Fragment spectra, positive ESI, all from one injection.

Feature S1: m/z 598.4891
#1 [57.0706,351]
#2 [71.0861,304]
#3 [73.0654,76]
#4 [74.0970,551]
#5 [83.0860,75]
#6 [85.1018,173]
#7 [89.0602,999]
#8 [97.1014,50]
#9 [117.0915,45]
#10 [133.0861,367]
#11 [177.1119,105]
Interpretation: The ion is C31H68NO9+. Class: Organooxygen compounds. Estimated probability 1.00. Retention time: 11.1 min.
Fragment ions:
  57.0706 C4H9+
  71.0861 C5H11+
  73.0654 C4H9O+
  83.0860 C6H11+
  85.1018 C6H13+
  97.1014 C7H13+
  117.0915 C6H13O2+

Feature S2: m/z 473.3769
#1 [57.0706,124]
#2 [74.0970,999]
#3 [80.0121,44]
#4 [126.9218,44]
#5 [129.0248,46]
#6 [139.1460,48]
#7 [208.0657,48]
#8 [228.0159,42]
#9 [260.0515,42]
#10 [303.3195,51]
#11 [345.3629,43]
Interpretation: Unassigned. Retention time: 11.2 min.

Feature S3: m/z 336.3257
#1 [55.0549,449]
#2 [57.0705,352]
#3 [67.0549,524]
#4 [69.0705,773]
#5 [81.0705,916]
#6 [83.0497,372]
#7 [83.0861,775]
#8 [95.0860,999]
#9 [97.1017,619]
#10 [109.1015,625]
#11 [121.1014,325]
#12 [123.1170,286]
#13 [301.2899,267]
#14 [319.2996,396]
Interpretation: The ion is C22H42NO+. Estimated probability 0.99. Retention time: 10.8 min.
Fragment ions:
  55.0549 C4H7+
  57.0705 C4H9+
  67.0549 C5H7+
  69.0705 C5H9+
  81.0705 C6H9+
  83.0497 C5H7O+
  83.0861 C6H11+
  95.0860 C7H11+
  97.1017 C7H13+
  109.1015 C8H13+
  121.1014 C9H13+
  123.1170 C9H15+
  301.2899 C22H37+ loss of H2O + NH3
  319.2996 C22H39O+ loss of NH3

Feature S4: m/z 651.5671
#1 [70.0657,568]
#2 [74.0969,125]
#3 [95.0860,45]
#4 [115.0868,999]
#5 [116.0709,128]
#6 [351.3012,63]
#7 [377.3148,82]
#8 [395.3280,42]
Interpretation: Ion C39H75N2O5+, likely [M+H]+ of C39H74N2O5; structure open. Class: Carboxylic acids and derivatives. Estimated probability 0.98. Retention time: 10.7 min.
Fragment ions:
  70.0657 C4H8N+
  74.0969 C4H12N+
  95.0860 C7H11+
  115.0868 C5H11N2O+
  116.0709 C5H10NO2+
  351.3012 C21H39N2O2+
  395.3280 C23H43N2O3+
Chance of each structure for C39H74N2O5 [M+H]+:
  CCCCCCCCC=CCCCCCCCC(=O)OC(CCCCCCCCCCCCC)CC(=O)NC(CCCN)C(=O)O (in silico) 0.12
  CCCCCCCCC=CCCCCCCCC(=O)OC(CCCCCCCC)CCCCCCC(=O)NC(CCCN)C(=O)O 0.08
  CCCCCCC=CCCCCCCCC(=O)OC(CCCCCCCCC)CCCCCCCC(=O)NC(CCCN)C(=O)O 0.05
  none of these 0.75

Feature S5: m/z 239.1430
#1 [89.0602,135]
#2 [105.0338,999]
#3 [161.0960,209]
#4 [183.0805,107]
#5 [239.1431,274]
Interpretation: The ion is C17H19O+. Class: Benzene and substituted derivatives. Estimated probability 1.00. Retention time: 10.4 min.
Fragment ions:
  105.0338 C7H5O+ loss of C10H14
  161.0960 C11H13O+ loss of C6H6
  183.0805 C13H11O+ loss of C4H8
  239.1431 C17H19O+ precursor

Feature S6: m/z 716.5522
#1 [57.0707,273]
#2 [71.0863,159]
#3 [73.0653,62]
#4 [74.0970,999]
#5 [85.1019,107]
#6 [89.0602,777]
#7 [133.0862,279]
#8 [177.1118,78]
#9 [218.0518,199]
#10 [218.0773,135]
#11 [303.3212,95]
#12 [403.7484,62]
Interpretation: The ion is C36H78NO12+. Class: Organooxygen compounds. Estimated probability 0.96. Retention time: 10.9 min.
Fragment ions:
  57.0707 C4H9+
  71.0863 C5H11+
  73.0653 C4H9O+
  85.1019 C6H13+
  89.0602 C4H9O2+
  133.0862 C6H13O3+
  177.1118 C8H17O4+
  218.0518 C4H12NO9+

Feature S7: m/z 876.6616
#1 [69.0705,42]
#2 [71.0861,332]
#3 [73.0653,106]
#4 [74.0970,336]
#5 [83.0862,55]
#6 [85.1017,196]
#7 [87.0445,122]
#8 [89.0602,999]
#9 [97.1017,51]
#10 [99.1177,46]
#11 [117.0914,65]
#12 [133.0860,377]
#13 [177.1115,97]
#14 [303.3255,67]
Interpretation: The ion is C44H94NO15+. Class: Organooxygen compounds. Estimated probability 0.92. Retention time: 11.3 min.
Fragment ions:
  69.0705 C5H9+
  71.0861 C5H11+
  73.0653 C4H9O+
  83.0862 C6H11+
  85.1017 C6H13+
  87.0445 C4H7O2+
  89.0602 C4H9O2+
  97.1017 C7H13+
  99.1177 C7H15+
  117.0914 C6H13O2+
  133.0860 C6H13O3+

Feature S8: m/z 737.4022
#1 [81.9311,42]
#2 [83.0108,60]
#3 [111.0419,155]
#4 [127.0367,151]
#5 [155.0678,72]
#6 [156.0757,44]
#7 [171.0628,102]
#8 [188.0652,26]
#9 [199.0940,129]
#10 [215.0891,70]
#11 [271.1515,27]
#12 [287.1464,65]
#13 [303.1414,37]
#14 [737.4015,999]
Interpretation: Unknown. Retention time: 10.5 min.

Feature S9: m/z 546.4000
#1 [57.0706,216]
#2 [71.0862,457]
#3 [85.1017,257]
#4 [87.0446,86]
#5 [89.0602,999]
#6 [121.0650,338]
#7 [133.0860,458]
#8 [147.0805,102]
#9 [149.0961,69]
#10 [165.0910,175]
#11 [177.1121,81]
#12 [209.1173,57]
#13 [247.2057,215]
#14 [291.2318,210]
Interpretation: The ion is C29H56NO8+. Class: Phenol ethers. Estimated probability 1.00. Retention time: 10.3 min.
Fragment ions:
  57.0706 C4H9+
  71.0862 C5H11+
  85.1017 C6H13+
  87.0446 C4H7O2+
  121.0650 C8H9O+
  147.0805 C10H11O+
  149.0961 C10H13O+
  165.0910 C10H13O2+
  209.1173 C12H17O3+
  247.2057 C17H27O+
  291.2318 C19H31O2+

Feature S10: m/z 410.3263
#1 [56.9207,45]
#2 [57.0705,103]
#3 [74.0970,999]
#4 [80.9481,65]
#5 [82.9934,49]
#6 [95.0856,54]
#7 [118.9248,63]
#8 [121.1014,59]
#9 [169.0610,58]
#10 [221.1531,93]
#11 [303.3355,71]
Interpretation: The ion is C24H44NO4+. Estimated probability 0.99. Retention time: 10.6 min.
Fragment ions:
  57.0705 C4H9+
  74.0970 C4H12N+
  95.0856 C7H11+
  121.1014 C9H13+

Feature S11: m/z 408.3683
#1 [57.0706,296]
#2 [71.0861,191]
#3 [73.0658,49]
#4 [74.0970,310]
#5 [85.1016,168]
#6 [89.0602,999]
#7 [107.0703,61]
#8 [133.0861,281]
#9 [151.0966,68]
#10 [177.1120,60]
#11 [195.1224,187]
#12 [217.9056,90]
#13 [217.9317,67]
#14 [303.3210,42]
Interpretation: The ion is C22H50NO5+. Class: Organooxygen compounds. Estimated probability 0.97. Retention time: 11.0 min.
Fragment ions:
  57.0706 C4H9+
  71.0861 C5H11+
  73.0658 C4H9O+
  85.1016 C6H13+
  107.0703 C4H11O3+
  151.0966 C6H15O4+
  195.1224 C8H19O5+

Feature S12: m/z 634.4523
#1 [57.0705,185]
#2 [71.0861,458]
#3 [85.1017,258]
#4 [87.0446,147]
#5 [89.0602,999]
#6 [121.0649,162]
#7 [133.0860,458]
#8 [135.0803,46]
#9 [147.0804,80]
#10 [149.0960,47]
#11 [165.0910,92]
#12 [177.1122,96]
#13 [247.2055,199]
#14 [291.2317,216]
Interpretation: [M+NH4]+, C33H60O10, CCCCCCCCCc1ccc(OCCOCCOCCOCCOCCOCCOCCOCCOCCO)cc1, Nonoxynol-9 [level 2]. Belongs to Phenol ethers. Retention time: 10.2 min.
Fragment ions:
  57.0705 C4H9+
  71.0861 C5H11+
  85.1017 C6H13+
  87.0446 C4H7O2+
  89.0602 C4H9O2+
  121.0649 C8H9O+
  133.0860 C6H13O3+
  135.0803 C9H11O+
  147.0804 C10H11O+
  149.0960 C10H13O+
  165.0910 C10H13O2+
  177.1122 C8H17O4+
  247.2055 C17H27O+
  291.2317 C19H31O2+

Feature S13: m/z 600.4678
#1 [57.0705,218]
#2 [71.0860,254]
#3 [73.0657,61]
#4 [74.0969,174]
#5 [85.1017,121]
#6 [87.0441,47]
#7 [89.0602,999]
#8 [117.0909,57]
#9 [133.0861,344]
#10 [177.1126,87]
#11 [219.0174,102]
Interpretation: The ion is C30H66NO10+. Class: Organooxygen compounds. Estimated probability 1.00. Retention time: 10.4 min.
Fragment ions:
  57.0705 C4H9+
  71.0860 C5H11+
  73.0657 C4H9O+
  85.1017 C6H13+
  87.0441 C4H7O2+
  89.0602 C4H9O2+
  117.0909 C6H13O2+
  133.0861 C6H13O3+
  177.1126 C8H17O4+

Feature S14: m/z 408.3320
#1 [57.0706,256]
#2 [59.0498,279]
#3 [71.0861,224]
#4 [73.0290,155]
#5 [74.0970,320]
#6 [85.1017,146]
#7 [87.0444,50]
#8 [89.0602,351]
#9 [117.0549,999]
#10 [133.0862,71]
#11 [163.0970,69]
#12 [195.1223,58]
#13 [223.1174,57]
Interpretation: The ion is C21H46NO6+. Estimated probability 0.99. Retention time: 10.8 min.
Fragment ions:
  57.0706 C4H9+
  59.0498 C3H7O+
  71.0861 C5H11+
  73.0290 C3H5O2+
  85.1017 C6H13+
  87.0444 C4H7O2+
  117.0549 C5H9O3+
  163.0970 C7H15O4+
  195.1223 C8H19O5+
  223.1174 C9H19O6+ loss of C12H27N

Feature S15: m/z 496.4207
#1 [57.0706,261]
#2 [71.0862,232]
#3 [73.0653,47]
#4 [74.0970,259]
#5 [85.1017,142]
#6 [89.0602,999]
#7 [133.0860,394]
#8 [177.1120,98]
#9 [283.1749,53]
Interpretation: The ion is C26H58NO7+. Class: Organooxygen compounds. Estimated probability 0.99. Retention time: 10.9 min.
Fragment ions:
  57.0706 C4H9+
  71.0862 C5H11+
  73.0653 C4H9O+
  85.1017 C6H13+

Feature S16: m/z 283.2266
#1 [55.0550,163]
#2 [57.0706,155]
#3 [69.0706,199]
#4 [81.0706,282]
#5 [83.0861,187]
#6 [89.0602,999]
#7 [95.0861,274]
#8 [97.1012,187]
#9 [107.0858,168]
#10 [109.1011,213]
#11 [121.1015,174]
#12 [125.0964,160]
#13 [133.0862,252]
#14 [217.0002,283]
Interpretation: The ion is C17H31O3+. Estimated probability 0.91. Retention time: 10.4 min.
Fragment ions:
  55.0550 C4H7+
  57.0706 C4H9+
  69.0706 C5H9+
  81.0706 C6H9+
  83.0861 C6H11+
  95.0861 C7H11+ loss of C10H20O3
  97.1012 C7H13+ loss of C10H18O3
  107.0858 C8H11+ loss of C9H20O3
  109.1011 C8H13+ loss of C9H18O3
  121.1015 C9H13+ loss of C8H18O3
  125.0964 C8H13O+ loss of C9H18O2

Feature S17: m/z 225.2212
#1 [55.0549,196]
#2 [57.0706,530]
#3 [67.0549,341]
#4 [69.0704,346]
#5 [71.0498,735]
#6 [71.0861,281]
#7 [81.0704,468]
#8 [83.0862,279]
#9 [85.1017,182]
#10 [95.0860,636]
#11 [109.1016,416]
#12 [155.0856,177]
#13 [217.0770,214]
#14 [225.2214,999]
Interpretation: The ion is C15H29O+. Estimated probability 1.00. Retention time: 10.3 min.
Fragment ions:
  55.0549 C4H7+ loss of C11H22O
  57.0706 C4H9+ loss of C11H20O
  67.0549 C5H7+ loss of C10H22O
  69.0704 C5H9+ loss of C10H20O
  71.0498 C4H7O+ loss of C11H22
  71.0861 C5H11+ loss of C10H18O
  81.0704 C6H9+ loss of C9H20O
  83.0862 C6H11+ loss of C9H18O
  85.1017 C6H13+ loss of C9H16O
  95.0860 C7H11+ loss of C8H18O
  109.1016 C8H13+ loss of C7H16O
  225.2214 C15H29O+ precursor
Chance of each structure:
  pentadec-2-en-4-one, CC=CC(=O)CCCCCCCCCCC as [M+H]+ 0.08
  2-hydroxypentadecan-4-one, CCCCCCCCCCCC(=O)CC(C)O as [M+H-H2O]+ 0.04
  1-hydroxypentadecan-4-one, CCCCCCCCCCCC(=O)CCCO as [M+H-H2O]+ 0.03
  pentadec-3-en-2-one, CCCCCCCCCCCC=CC(C)=O as [M+H]+ 0.03
  none of these 0.82

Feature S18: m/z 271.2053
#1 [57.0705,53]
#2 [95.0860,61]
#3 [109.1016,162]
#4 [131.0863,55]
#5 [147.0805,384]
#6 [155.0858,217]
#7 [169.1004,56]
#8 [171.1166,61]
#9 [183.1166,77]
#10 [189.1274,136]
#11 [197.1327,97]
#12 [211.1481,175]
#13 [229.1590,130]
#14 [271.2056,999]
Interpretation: The ion is C19H27O+. Class: Prenol lipids. Estimated probability 1.00. Retention time: 10.8 min.
Fragment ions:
  57.0705 C4H9+
  95.0860 C7H11+ loss of C12H16O
  109.1016 C8H13+ loss of C11H14O
  131.0863 C10H11+ loss of C9H16O
  147.0805 C10H11O+ loss of C9H16
  155.0858 C12H11+ loss of C7H16O
  171.1166 C13H15+ loss of C6H12O
  183.1166 C14H15+ loss of C5H12O
  189.1274 C13H17O+ loss of C6H10
  197.1327 C15H17+ loss of C4H10O
  211.1481 C16H19+ loss of C3H8O
  229.1590 C16H21O+ loss of C3H6
  271.2056 C19H27O+ precursor
Chance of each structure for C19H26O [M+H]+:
  CC(C)c1ccc2c(c1)C(=O)CC1C(C)CCCC21C (in silico) 0.07
  1,1,4a-trimethyl-7-propan-2-yl-3,4-dihydro-2H-fluoren-9-ol, CC(C)c1ccc2c(c1)C(O)=C1C(C)(C)CCCC12C 0.05
  none of these 0.88

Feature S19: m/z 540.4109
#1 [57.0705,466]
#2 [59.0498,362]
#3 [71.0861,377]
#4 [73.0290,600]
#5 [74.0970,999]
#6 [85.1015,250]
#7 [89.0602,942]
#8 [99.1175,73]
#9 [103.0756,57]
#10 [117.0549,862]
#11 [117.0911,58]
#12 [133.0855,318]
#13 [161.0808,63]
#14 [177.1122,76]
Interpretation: The ion is C27H58NO9+. Estimated probability 0.99. Retention time: 10.7 min.
Fragment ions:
  57.0705 C4H9+
  59.0498 C3H7O+
  71.0861 C5H11+
  73.0290 C3H5O2+
  85.1015 C6H13+
  89.0602 C4H9O2+
  99.1175 C7H15+
  103.0756 C5H11O2+
  117.0549 C5H9O3+
  117.0911 C6H13O2+
  133.0855 C6H13O3+
  161.0808 C7H13O4+
  177.1122 C8H17O4+

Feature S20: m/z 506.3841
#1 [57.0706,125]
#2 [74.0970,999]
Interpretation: The ion is C30H52NO5+. Estimated probability 0.95. Retention time: 11.1 min.
Fragment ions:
  57.0706 C4H9+
  74.0970 C4H12N+
Chance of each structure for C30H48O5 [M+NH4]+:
  Asiatic Acid, CC1CCC2(C(=O)O)CCC3(C)C(=CCC4C5(C)CC(O)C(O)C(C)(CO)C5CCC43C)C2C1C 0.14
  none of these 0.86

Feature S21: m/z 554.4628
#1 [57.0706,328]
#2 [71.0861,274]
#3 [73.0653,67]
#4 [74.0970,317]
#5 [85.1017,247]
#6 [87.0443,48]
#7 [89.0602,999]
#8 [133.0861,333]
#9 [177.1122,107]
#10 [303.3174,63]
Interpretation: The ion is C29H64NO8+. Class: Organooxygen compounds. Estimated probability 1.00. Retention time: 11.1 min.
Fragment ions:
  57.0706 C4H9+
  71.0861 C5H11+
  73.0653 C4H9O+
  85.1017 C6H13+
  87.0443 C4H7O2+

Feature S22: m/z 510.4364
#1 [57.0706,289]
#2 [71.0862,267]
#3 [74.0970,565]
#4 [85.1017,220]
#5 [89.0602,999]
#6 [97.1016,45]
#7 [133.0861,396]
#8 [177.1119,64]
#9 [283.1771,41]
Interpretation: The ion is C27H60NO7+. Class: Organooxygen compounds. Estimated probability 0.99. Retention time: 11.1 min.
Fragment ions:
  57.0706 C4H9+
  71.0862 C5H11+
  85.1017 C6H13+
  97.1016 C7H13+

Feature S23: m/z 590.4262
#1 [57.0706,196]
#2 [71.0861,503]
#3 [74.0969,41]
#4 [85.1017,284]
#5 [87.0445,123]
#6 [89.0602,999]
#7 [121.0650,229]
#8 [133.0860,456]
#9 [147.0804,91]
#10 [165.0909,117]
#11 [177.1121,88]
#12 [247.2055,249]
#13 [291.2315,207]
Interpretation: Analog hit: Nonoxynol-9 | CCCCCCCCCc1ccc(OCCOCCOCCOCCOCCOCCOCCOCCOCCO)cc1 | [M+NH4]+ | delta -44.0262 | -C2H4O. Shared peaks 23, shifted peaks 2. Likely C31H56O9, observed as [M+NH4]+. The scaffold is a hypothesis. Retention time: 10.3 min.
Fragment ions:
  57.0706 C4H9+
  71.0861 C5H11+
  85.1017 C6H13+
  87.0445 C4H7O2+
  121.0650 C8H9O+
  147.0804 C10H11O+
  165.0909 C10H13O2+
  247.2055 C17H27O+

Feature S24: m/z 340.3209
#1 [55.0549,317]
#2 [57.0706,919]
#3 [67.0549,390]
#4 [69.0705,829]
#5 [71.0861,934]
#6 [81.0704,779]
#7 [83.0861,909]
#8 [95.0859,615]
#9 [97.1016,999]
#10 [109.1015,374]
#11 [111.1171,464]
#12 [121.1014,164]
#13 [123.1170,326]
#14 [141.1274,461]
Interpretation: The ion is C21H42NO2+. Estimated probability 0.99. Retention time: 10.7 min.
Fragment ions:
  55.0549 C4H7+
  57.0706 C4H9+
  67.0549 C5H7+
  69.0705 C5H9+
  71.0861 C5H11+
  81.0704 C6H9+
  83.0861 C6H11+
  95.0859 C7H11+
  97.1016 C7H13+
  109.1015 C8H13+
  111.1171 C8H15+
  121.1014 C9H13+
  123.1170 C9H15+
  141.1274 C9H17O+ loss of C12H25NO

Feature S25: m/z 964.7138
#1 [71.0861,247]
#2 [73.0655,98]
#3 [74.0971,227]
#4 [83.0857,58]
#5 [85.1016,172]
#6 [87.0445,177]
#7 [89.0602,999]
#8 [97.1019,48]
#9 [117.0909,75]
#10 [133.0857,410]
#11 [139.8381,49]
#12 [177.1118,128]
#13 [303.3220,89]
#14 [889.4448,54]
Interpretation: The ion is C48H102NO17+. Estimated probability 0.97. Retention time: 11.2 min.
Fragment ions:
  71.0861 C5H11+
  73.0655 C4H9O+
  83.0857 C6H11+
  85.1016 C6H13+
  87.0445 C4H7O2+
  89.0602 C4H9O2+
  97.1019 C7H13+
  117.0909 C6H13O2+
  133.0857 C6H13O3+
  177.1118 C8H17O4+

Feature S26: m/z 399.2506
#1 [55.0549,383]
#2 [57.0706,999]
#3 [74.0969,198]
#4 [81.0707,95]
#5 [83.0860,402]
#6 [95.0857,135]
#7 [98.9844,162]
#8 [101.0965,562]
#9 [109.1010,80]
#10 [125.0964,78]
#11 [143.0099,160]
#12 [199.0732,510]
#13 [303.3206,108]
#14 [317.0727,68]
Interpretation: Tri(butoxyethyl)phosphate, CCCCOCCOP(=O)(OCCOCCCC)OCCOCCCC; C18H39O7P, [M+H]+. No standard was run. Class: Organic phosphoric acids and derivatives. Estimated probability 0.93. Retention time: 10.1 min.
Fragment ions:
  55.0549 C4H7+
  57.0706 C4H9+
  81.0707 C6H9+
  83.0860 C6H11+
  95.0857 C7H11+
  98.9844 H4O4P+
  101.0965 C6H13O+
  109.1010 C8H13+
  125.0964 C8H13O+
  143.0099 C2H8O5P+
  199.0732 C6H16O5P+
Chance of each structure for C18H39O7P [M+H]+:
  Tri(butoxyethyl)phosphate, CCCCOCCOP(=O)(OCCOCCCC)OCCOCCCC 0.93
  none of these 0.07

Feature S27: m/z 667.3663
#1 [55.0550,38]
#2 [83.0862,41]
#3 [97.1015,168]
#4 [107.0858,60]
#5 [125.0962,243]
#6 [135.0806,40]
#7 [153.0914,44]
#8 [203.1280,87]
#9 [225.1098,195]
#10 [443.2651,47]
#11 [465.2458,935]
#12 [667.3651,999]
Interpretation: Ion C33H56NaO12+, likely [M+Na]+ of C33H56O12; structure open. Estimated probability 0.97. Retention time: 10.6 min.
Fragment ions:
  55.0550 C4H7+
  83.0862 C6H11+
  97.1015 C7H13+
  107.0858 C8H11+
  125.0962 C8H13O+
  135.0806 C9H11O+
  153.0914 C9H13O2+
  203.1280 C10H19O4+
  225.1098 C10H18NaO4+
  443.2651 C23H39O8+
  465.2458 C23H38NaO8+
  667.3651 C33H56NaO12+ precursor
Chance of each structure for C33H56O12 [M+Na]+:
  COC(=O)CCCCCCCC(=O)OCC(COC(=O)CCCCCCCC(=O)OC)OC(=O)CCCCCCCC(=O)OC (in silico) 0.20
  none of these 0.80

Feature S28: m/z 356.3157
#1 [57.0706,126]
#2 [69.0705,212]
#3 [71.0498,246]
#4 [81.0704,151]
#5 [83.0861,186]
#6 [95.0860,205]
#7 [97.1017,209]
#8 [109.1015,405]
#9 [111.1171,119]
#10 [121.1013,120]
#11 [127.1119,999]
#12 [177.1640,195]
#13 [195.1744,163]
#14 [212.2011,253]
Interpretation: The ion is C21H42NO3+. Estimated probability 0.94. Retention time: 10.7 min.
Fragment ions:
  57.0706 C4H9+
  69.0705 C5H9+
  71.0498 C4H7O+
  81.0704 C6H9+
  83.0861 C6H11+
  95.0860 C7H11+
  97.1017 C7H13+
  109.1015 C8H13+
  111.1171 C8H15+
  121.1013 C9H13+
  127.1119 C8H15O+
  177.1640 C13H21+ loss of C8H21NO3
  195.1744 C13H23O+ loss of C8H19NO2
  212.2011 C13H26NO+ loss of C8H16O2

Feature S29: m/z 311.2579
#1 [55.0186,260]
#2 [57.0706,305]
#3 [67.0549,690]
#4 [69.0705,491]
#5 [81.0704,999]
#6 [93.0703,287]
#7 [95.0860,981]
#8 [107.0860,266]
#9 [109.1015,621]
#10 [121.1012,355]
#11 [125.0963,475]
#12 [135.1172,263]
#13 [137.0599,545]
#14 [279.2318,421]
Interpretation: The ion is C19H35O3+. Class: Fatty Acyls. Estimated probability 1.00. Retention time: 10.8 min.
Fragment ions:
  55.0186 C3H3O+
  57.0706 C4H9+
  67.0549 C5H7+
  69.0705 C5H9+
  81.0704 C6H9+
  93.0703 C7H9+
  95.0860 C7H11+
  107.0860 C8H11+
  109.1015 C8H13+
  121.1012 C9H13+ loss of C10H22O3
  125.0963 C8H13O+ loss of C11H22O2
  135.1172 C10H15+ loss of C9H20O3
  137.0599 C8H9O2+ loss of C11H26O
  279.2318 C18H31O2+ loss of CH4O

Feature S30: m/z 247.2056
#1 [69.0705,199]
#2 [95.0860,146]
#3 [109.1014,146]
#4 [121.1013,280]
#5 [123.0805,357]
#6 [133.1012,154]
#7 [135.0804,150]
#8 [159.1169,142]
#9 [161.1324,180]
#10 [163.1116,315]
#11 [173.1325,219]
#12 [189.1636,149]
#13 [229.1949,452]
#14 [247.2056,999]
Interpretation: The ion is C17H27O+. Class: Prenol lipids. Estimated probability 1.00. Retention time: 10.7 min.
Fragment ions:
  69.0705 C5H9+ loss of C12H18O
  95.0860 C7H11+ loss of C10H16O
  109.1014 C8H13+ loss of C9H14O
  121.1013 C9H13+ loss of C8H14O
  123.0805 C8H11O+ loss of C9H16
  133.1012 C10H13+ loss of C7H14O
  135.0804 C9H11O+ loss of C8H16
  159.1169 C12H15+ loss of C5H12O
  161.1324 C12H17+ loss of C5H10O
  163.1116 C11H15O+ loss of C6H12
  173.1325 C13H17+ loss of C4H10O
  189.1636 C14H21+ loss of C3H6O
  229.1949 C17H25+ loss of H2O
  247.2056 C17H27O+ precursor
Chance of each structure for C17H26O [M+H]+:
  Acetylcedrene, CC(=O)C1=C(C)C2CC3(C1)C(C)CCC3C2(C)C 0.09
  C=C1CCC23CC1C(C)(C)C2C(C(C)=O)CC3C 0.04
  none of these 0.87

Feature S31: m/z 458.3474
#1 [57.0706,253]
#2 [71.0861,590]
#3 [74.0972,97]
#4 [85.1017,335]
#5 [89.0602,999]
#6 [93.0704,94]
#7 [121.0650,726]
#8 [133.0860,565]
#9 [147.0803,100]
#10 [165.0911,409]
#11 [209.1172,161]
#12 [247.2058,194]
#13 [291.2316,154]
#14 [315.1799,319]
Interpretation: The ion is C25H48NO6+. Class: Benzene and substituted derivatives. Estimated probability 1.00. Retention time: 10.3 min.
Fragment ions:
  57.0706 C4H9+
  71.0861 C5H11+
  85.1017 C6H13+
  93.0704 C7H9+
  121.0650 C8H9O+
  147.0803 C10H11O+
  165.0911 C10H13O2+
  209.1172 C12H17O3+
  247.2058 C17H27O+

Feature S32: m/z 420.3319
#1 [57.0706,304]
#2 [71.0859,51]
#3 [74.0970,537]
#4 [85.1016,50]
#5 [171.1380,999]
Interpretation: The ion is C22H46NO6+. Estimated probability 0.99. Retention time: 10.8 min.
Fragment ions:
  57.0706 C4H9+
  71.0859 C5H11+
  85.1016 C6H13+
  171.1380 C10H19O2+

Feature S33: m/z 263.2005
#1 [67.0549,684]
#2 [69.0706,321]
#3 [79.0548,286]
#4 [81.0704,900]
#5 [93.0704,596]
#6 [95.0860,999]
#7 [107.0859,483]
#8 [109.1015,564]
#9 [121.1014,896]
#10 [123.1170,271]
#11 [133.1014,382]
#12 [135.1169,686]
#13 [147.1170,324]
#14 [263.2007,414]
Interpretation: The ion is C17H27O2+. Class: Fatty Acyls. Estimated probability 1.00. Retention time: 10.6 min.
Fragment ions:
  67.0549 C5H7+ loss of C12H20O2
  69.0706 C5H9+ loss of C12H18O2
  79.0548 C6H7+ loss of C11H20O2
  81.0704 C6H9+ loss of C11H18O2
  93.0704 C7H9+ loss of C10H18O2
  95.0860 C7H11+ loss of C10H16O2
  107.0859 C8H11+ loss of C9H16O2
  109.1015 C8H13+ loss of C9H14O2
  121.1014 C9H13+ loss of C8H14O2
  123.1170 C9H15+ loss of C8H12O2
  133.1014 C10H13+ loss of C7H14O2
  135.1169 C10H15+ loss of C7H12O2
  147.1170 C11H15+ loss of C6H12O2
  263.2007 C17H27O2+ precursor

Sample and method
Source given for the study: environmental samples
MS platform: Q Exactive HF
Preparation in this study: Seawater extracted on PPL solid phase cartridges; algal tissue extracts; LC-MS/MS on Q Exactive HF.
Water position: Mid_water
Setting: kelp forest site 2
Extract: PPL solid phase extraction
Material: seawater dissolved organic matter
Dataset: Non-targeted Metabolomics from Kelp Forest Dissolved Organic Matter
